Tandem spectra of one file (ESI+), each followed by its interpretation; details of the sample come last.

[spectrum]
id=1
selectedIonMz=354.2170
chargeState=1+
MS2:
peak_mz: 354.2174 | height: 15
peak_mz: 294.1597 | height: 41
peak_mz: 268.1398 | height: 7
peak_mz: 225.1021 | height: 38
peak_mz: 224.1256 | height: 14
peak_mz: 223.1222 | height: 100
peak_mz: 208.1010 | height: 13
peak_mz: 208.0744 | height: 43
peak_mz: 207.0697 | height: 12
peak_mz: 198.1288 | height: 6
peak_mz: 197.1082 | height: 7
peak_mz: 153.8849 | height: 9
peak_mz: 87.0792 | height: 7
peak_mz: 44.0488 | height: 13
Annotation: Ion C21H28N3O2+, likely [M+H]+ of C21H27N3O2; structure open. (p = 0.96). RT = 334 s.
Peaks: 354.2174: C21H28N3O2+ precursor; 294.1597: C18H20N3O+ (loss of C3H8O); 225.1021: C14H13N2O+; 223.1222: C15H15N2+; 208.0744: C14H10NO+; 44.0488: C2H6N+
Chance of each structure for C21H27N3O2 [M+H]+: 0.12 CC(C)OC(C)NC(=O)C1C=C2c3cccc4[nH]cc(c34)CC2N(C)C1 (in silico); 0.06 CCCOC(C)NC(=O)C1C=C2c3cccc4[nH]cc(c34)CC2N(C)C1 (in silico); 0.82 other

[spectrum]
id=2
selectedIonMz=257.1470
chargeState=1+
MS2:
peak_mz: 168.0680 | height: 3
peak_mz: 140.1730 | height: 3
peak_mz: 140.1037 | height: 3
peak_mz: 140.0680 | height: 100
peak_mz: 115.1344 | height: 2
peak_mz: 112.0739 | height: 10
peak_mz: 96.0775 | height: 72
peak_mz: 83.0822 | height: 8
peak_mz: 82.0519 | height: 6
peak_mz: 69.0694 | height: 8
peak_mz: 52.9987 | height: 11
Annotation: Ion formula C10H22N2NaO4+; adduct and structure open. (p = 0.98). RT = 403 s.
Peaks: 140.0680: C5H11NNaO2+; 112.0739: C4H11NNaO+; 96.0775: C4H11NNa+; 69.0694: C5H9+; 52.9987: CH2NaO+

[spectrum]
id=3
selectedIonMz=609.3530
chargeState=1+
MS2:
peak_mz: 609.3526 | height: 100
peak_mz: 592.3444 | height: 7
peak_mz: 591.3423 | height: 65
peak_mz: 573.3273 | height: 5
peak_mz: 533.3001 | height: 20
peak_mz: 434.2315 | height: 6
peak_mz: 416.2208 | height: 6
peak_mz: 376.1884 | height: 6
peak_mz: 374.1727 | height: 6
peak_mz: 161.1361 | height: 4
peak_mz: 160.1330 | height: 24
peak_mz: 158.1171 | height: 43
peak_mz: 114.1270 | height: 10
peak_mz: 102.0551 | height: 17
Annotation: Ion formula C35H49N2O7+; adduct and structure open. (p = 0.96). RT = 518 s.
Peaks: 609.3526: C35H49N2O7+ precursor; 591.3423: C35H47N2O6+ (loss of H2O); 533.3001: C32H41N2O5+ (loss of C3H8O2); 434.2315: C27H32NO4+; 416.2208: C27H30NO3+; 376.1884: C24H26NO3+; 374.1727: C24H24NO3+; 160.1330: C8H18NO2+; 158.1171: C8H16NO2+; 114.1270: C7H16N+; 102.0551: C4H8NO2+

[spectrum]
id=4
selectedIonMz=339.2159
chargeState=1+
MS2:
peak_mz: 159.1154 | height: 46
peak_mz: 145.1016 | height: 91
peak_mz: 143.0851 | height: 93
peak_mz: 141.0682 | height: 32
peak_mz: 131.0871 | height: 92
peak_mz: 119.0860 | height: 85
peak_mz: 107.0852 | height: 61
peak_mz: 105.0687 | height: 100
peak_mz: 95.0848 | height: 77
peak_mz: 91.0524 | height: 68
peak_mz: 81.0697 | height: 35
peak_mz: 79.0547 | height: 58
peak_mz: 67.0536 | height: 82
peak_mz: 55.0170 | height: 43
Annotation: Ion formula C19H31O5+; adduct and structure open. (p = 0.96). RT = 398 s.
Peaks: 145.1016: C11H13+; 143.0851: C11H11+; 119.0860: C9H11+; 107.0852: C8H11+; 105.0687: C8H9+; 95.0848: C7H11+; 81.0697: C6H9+; 79.0547: C6H7+; 67.0536: C5H7+; 55.0170: C3H3O+

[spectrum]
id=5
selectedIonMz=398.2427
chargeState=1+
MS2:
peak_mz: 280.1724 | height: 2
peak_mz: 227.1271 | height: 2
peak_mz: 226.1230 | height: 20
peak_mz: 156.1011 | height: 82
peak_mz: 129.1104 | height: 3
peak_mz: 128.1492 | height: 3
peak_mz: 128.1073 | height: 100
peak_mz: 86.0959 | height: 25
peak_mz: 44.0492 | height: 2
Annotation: Ion C23H32N3O3+, likely [M+H]+ of C23H31N3O3; structure open. (p = 0.96). RT = 467 s.
Peaks: 226.1230: C15H16NO+; 156.1011: C8H14NO2+; 128.1073: C7H14NO+; 86.0959: C5H12N+

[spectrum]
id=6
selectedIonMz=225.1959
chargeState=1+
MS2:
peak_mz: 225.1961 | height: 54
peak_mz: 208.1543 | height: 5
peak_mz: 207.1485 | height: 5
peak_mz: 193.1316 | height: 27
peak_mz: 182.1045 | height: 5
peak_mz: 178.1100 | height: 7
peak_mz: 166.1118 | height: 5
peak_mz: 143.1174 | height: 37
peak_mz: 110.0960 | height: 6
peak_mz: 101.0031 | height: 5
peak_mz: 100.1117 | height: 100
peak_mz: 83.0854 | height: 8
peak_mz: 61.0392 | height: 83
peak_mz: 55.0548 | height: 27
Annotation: C13H24N2O, seen as [M+H]+; assigned to Dicyclohexylurea, O=C(NC1CCCCC1)NC1CCCCC1. (p = 0.96). RT = 505 s.
Peaks: 225.1961: C13H25N2O+ precursor; 143.1174: C7H15N2O+ (loss of C6H10); 110.0960: C7H12N+; 100.1117: C6H14N+; 83.0854: C6H11+; 55.0548: C4H7+
Chance of each structure for C13H24N2O [M+H]+: 0.96 Dicyclohexylurea, O=C(NC1CCCCC1)NC1CCCCC1; 0.04 other

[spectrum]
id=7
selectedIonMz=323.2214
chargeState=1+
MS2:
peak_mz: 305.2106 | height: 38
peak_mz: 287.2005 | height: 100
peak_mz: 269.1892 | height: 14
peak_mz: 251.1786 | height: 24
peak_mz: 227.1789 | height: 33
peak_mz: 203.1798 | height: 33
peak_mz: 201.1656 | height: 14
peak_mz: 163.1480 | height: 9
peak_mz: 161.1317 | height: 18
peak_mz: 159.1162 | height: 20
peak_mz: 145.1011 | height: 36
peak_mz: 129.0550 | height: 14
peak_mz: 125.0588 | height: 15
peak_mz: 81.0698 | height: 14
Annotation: Ion formula C19H31O4+; adduct and structure open. (p = 1.00). RT = 359 s.
Peaks: 305.2106: C19H29O3+ (loss of H2O); 287.2005: C19H27O2+ (loss of 2 H2O); 269.1892: C19H25O+ (loss of 3 H2O); 251.1786: C19H23+ (loss of H8O4); 227.1789: C17H23+ (loss of C2H8O4); 203.1798: C15H23+; 163.1480: C12H19+; 161.1317: C12H17+; 159.1162: C12H15+; 145.1011: C11H13+; 129.0550: C6H9O3+; 125.0588: C7H9O2+; 81.0698: C6H9+

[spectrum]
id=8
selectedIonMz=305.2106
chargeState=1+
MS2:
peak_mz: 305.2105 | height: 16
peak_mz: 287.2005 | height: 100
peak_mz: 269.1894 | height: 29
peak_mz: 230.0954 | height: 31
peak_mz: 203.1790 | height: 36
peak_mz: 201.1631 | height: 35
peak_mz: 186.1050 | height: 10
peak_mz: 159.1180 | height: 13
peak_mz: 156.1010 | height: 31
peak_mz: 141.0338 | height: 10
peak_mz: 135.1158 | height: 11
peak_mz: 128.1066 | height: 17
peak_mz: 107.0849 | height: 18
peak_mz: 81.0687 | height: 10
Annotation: Ion formula C19H29O3+; adduct and structure open. (p = 1.00). RT = 417 s.
Peaks: 305.2105: C19H29O3+ precursor; 287.2005: C19H27O2+ (loss of H2O); 269.1894: C19H25O+ (loss of 2 H2O); 203.1790: C15H23+; 201.1631: C15H21+; 135.1158: C10H15+; 107.0849: C8H11+; 81.0687: C6H9+
Chance of each structure for C19H28O3 [M+H]+: 0.10 7a hydroxy dhea, CC12CCC3C(C(O)C=C4CC(O)CCC43C)C1CCC2=O; 0.07 3beta-hydroxy-5alpha,6alpha-epoxyandrostane-17-one, CC12CCC3C(CC4OC45CC(O)CCC35C)C1CCC2=O; 0.83 other

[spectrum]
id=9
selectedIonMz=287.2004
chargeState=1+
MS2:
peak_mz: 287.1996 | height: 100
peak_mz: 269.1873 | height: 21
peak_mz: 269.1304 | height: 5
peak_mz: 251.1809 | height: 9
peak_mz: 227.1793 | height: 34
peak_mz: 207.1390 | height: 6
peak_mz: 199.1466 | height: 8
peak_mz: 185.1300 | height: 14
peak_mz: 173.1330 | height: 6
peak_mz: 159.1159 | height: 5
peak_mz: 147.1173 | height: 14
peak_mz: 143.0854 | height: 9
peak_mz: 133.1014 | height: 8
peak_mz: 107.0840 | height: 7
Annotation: Ion formula C19H27O2+; adduct and structure open. May be an in-source fragment. (p = 0.96). RT = 357 s.
Peaks: 287.1996: C19H27O2+ precursor; 227.1793: C17H23+ (loss of C2H4O2); 159.1159: C12H15+; 147.1173: C11H15+; 143.0854: C11H11+; 133.1014: C10H13+

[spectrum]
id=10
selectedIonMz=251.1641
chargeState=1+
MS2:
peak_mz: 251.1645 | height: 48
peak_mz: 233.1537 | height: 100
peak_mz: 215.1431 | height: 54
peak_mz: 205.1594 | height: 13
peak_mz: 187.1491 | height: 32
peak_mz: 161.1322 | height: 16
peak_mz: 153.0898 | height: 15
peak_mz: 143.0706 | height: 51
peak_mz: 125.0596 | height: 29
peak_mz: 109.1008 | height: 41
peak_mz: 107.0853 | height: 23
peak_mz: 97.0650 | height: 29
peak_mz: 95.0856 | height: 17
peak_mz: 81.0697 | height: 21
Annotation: Ion C15H23O3+, likely [M+H]+ of C15H22O3; structure open. (p = 0.90). RT = 384 s.
Peaks: 251.1645: C15H23O3+ precursor; 233.1537: C15H21O2+ (loss of H2O); 215.1431: C15H19O+ (loss of 2 H2O); 161.1322: C12H17+ (loss of C3H6O3); 153.0898: C9H13O2+ (loss of C6H10O); 143.0706: C7H11O3+; 125.0596: C7H9O2+; 109.1008: C8H13+; 107.0853: C8H11+; 97.0650: C6H9O+; 95.0856: C7H11+; 81.0697: C6H9+

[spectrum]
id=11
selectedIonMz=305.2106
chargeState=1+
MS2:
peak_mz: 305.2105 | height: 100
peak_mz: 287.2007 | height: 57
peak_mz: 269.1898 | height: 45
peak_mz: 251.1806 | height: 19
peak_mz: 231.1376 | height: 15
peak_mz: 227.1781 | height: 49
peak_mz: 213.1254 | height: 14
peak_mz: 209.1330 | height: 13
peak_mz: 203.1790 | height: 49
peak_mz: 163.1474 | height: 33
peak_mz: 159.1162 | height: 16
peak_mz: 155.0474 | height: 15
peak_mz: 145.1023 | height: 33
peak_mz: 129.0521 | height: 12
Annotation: Ion formula C19H29O3+; adduct and structure open. (p = 1.00). RT = 360 s.
Peaks: 305.2105: C19H29O3+ precursor; 287.2007: C19H27O2+ (loss of H2O); 269.1898: C19H25O+ (loss of 2 H2O); 231.1376: C15H19O2+ (loss of C4H10O); 227.1781: C17H23+ (loss of C2H6O3); 203.1790: C15H23+; 163.1474: C12H19+; 159.1162: C12H15+
Chance of each structure for C19H28O3 [M+H]+: 0.05 1,2,4,5-Tetrahydrotestolactone, CC12CCC3C(CCC4CC(=O)CCC43C)C1CCC(=O)O2; 0.04 CC12CCC(O)CC1=CCC1C2CCC2(C)C(=O)CC(O)C12; 0.04 3beta-hydroxy-5alpha,6alpha-epoxyandrostane-17-one, CC12CCC3C(CC4OC45CC(O)CCC35C)C1CCC2=O; 0.87 other

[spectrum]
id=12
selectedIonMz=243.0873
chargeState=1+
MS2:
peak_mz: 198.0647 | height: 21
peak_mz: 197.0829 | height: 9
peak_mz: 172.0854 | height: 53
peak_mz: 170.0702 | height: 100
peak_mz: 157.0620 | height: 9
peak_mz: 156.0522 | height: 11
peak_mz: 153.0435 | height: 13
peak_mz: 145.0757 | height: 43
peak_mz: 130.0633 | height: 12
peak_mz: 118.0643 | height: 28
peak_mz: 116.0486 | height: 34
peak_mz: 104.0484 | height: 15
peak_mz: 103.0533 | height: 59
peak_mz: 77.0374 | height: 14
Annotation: [M+H]+ of lumichrome (C12H10N4O2); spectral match. [nH]1c(=O)[nH]c2nc3cc(C)c(C)cc3nc2c1=O. RT = 322 s.
Peaks: 198.0647: C11H8N3O+ (loss of CH3NO); 170.0702: C10H8N3+ (loss of C2H3NO2); 145.0757: C9H9N2+ (loss of C3H2N2O2); 118.0643: C8H8N+; 116.0486: C8H6N+; 104.0484: C7H6N+; 103.0533: C8H7+

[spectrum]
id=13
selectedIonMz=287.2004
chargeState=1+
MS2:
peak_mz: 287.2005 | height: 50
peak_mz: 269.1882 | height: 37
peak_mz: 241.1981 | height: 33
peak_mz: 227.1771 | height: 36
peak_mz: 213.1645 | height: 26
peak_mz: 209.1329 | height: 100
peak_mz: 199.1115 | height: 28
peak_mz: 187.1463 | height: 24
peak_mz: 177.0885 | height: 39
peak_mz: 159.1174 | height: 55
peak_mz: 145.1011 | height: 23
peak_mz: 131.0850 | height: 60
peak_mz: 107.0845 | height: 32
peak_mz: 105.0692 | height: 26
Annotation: Ion formula C19H27O2+; adduct and structure open. (p = 0.99). RT = 433 s.
Peaks: 287.2005: C19H27O2+ precursor; 209.1329: C16H17+ (loss of C3H10O2); 199.1115: C14H15O+ (loss of C5H12O); 159.1174: C12H15+; 145.1011: C11H13+; 131.0850: C10H11+; 107.0845: C8H11+; 105.0692: C8H9+
Chance of each structure for C19H26O2 [M+H]+: 0.07 CC1=CC2=CCC3C4COC(=O)C4(C)CCC3C2(C)CC1; 0.05 C=C=CCCC1C(=O)OCC2C(=C)CCC=C(C)CCC21; 0.04 CC12CCC3C(CCC4CC(=O)CCC43C)C1C=CC2=O; 0.84 other

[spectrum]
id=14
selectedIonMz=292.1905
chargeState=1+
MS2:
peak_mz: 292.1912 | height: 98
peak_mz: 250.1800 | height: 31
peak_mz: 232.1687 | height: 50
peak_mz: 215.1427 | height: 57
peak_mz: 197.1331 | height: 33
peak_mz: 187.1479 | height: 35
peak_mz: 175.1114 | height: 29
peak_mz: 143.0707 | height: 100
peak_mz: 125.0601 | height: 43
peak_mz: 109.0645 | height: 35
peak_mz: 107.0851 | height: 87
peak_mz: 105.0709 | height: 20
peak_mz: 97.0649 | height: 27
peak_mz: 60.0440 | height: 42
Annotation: Ion formula C17H26NO3+; adduct and structure open. (p = 0.99). RT = 388 s.
Peaks: 292.1912: C17H26NO3+ precursor; 250.1800: C15H24NO2+ (loss of C2H2O); 232.1687: C15H22NO+ (loss of C2H4O2); 215.1427: C15H19O+ (loss of C2H7NO2); 187.1479: C14H19+; 175.1114: C12H15O+; 143.0707: C7H11O3+; 125.0601: C7H9O2+; 109.0645: C7H9O+; 107.0851: C8H11+; 97.0649: C6H9O+; 60.0440: C2H6NO+

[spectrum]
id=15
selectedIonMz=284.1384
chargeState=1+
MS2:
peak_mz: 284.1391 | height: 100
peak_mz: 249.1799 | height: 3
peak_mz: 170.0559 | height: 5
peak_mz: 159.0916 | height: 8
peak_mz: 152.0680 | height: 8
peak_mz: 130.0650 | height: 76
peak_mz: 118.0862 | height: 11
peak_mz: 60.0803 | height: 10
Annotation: cyclo(L-Trp-L-Pro), O=C1NC(Cc2c[nH]c3ccccc23)C(=O)N2CCCC12 or a close isomer (C16H17N3O2, [M+H]+). (p = 0.94). RT = 318 s.
Peaks: 284.1391: C16H18N3O2+ precursor; 159.0916: C10H11N2+; 130.0650: C9H8N+; 118.0862: C5H12NO2+; 60.0803: C3H10N+
Chance of each structure for C16H17N3O2 [M+H]+: 0.94 cyclo(L-Trp-L-Pro), O=C1NC(Cc2c[nH]c3ccccc23)C(=O)N2CCCC12; 0.06 other

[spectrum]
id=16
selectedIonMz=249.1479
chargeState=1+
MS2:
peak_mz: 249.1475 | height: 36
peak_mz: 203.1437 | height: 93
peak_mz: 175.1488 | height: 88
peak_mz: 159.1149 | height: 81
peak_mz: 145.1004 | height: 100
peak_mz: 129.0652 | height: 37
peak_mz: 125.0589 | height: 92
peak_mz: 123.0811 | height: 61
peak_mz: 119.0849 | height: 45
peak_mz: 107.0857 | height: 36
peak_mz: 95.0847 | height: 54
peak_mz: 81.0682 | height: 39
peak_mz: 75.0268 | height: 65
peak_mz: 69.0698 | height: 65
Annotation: Ion formula C15H21O3+; adduct and structure open. (p = 1.00). RT = 375 s.
Peaks: 249.1475: C15H21O3+ precursor; 145.1004: C11H13+; 125.0589: C7H9O2+; 123.0811: C8H11O+; 119.0849: C9H11+; 107.0857: C8H11+; 95.0847: C7H11+; 69.0698: C5H9+

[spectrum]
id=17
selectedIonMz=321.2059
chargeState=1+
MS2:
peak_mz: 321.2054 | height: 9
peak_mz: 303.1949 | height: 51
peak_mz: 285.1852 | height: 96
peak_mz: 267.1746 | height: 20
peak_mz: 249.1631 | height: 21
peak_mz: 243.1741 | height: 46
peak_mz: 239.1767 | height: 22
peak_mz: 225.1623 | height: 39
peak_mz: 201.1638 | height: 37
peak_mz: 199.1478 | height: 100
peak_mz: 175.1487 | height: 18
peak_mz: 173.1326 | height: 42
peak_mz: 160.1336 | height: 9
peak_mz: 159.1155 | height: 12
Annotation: Ion C19H29O4+, likely [M+H]+ of C19H28O4; structure open. (p = 0.82). RT = 456 s.
Peaks: 321.2054: C19H29O4+ precursor; 303.1949: C19H27O3+ (loss of H2O); 285.1852: C19H25O2+ (loss of 2 H2O); 267.1746: C19H23O+ (loss of 3 H2O); 249.1631: C19H21+ (loss of H8O4); 243.1741: C17H23O+ (loss of C2H6O3); 225.1623: C17H21+ (loss of C2H8O4); 201.1638: C15H21+; 199.1478: C15H19+; 175.1487: C13H19+; 173.1326: C13H17+; 159.1155: C12H15+
Chance of each structure: 0.35 Monacolin J, CC1C=C2C=CC(C)C(CCC3CC(O)CC(=O)O3)C2C(O)C1 as [M+H]+; 0.18 monacolin J acid, CC1C=C2C=CC(C)C(CCC(O)CC(O)CC(=O)O)C2C(O)C1 as [M+H-H2O]+; 0.05 CC1C=C2C=C(O)C(C)C(CCC3CC(O)CC(=O)O3)C2CC1 as [M+H]+; 0.42 other

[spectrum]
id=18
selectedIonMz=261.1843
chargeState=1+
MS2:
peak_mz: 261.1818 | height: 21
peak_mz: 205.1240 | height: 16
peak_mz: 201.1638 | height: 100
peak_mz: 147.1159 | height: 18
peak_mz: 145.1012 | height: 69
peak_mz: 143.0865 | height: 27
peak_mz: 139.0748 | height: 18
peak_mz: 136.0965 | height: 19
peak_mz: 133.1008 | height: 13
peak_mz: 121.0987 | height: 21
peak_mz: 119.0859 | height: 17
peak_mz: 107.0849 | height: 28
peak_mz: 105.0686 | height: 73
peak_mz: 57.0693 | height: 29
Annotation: Ion formula C17H25O2+; adduct and structure open. (p = 0.99). RT = 372 s.
Peaks: 261.1818: C17H25O2+ precursor; 201.1638: C15H21+ (loss of C2H4O2); 147.1159: C11H15+; 145.1012: C11H13+; 139.0748: C8H11O2+; 133.1008: C10H13+; 119.0859: C9H11+; 107.0849: C8H11+; 105.0686: C8H9+; 57.0693: C4H9+

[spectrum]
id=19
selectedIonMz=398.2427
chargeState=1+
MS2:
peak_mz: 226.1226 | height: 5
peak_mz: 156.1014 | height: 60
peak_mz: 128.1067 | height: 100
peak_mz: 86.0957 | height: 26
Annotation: Ion C23H32N3O3+, likely [M+H]+ of C23H31N3O3; structure open. (p = 0.96). RT = 533 s.
Peaks: 226.1226: C15H16NO+; 156.1014: C8H14NO2+; 128.1067: C7H14NO+; 86.0957: C5H12N+

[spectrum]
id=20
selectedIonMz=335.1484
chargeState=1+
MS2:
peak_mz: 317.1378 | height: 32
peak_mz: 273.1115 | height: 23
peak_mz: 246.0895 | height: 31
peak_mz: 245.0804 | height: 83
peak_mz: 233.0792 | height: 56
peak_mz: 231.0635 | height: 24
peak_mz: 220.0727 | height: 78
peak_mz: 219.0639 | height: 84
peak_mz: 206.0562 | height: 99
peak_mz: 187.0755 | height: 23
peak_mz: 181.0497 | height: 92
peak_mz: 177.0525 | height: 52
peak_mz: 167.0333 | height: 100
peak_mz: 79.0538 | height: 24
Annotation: Ion C18H23O6+, likely [M+H]+ of C18H22O6; structure open. (p = 0.97). RT = 443 s.
Peaks: 317.1378: C18H21O5+ (loss of H2O); 273.1115: C16H17O4+ (loss of C2H6O2); 245.0804: C14H13O4+ (loss of C4H10O2); 220.0727: C12H12O4+•; 219.0639: C12H11O4+; 206.0562: C11H10O4+•; 187.0755: C12H11O2+; 181.0497: C9H9O4+; 167.0333: C8H7O4+; 79.0538: C6H7+
Chance of each structure for C18H22O6 [M+H]+: 0.44 7-(5,7-dimethoxy-4-oxochromen-2-yl)heptanoic acid, COc1cc(OC)c2c(=O)cc(CCCCCCC(=O)O)oc2c1; 0.56 other

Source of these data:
Organism: Aspergillus section Flavi
Instrument: Agilent Quadrupole Time-of-Flight LC/MS
Extract: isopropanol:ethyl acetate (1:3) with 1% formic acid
Time: 7 days
Material: agar culture plugs
Medium: Czapek yeast agar (CYA)
Dataset: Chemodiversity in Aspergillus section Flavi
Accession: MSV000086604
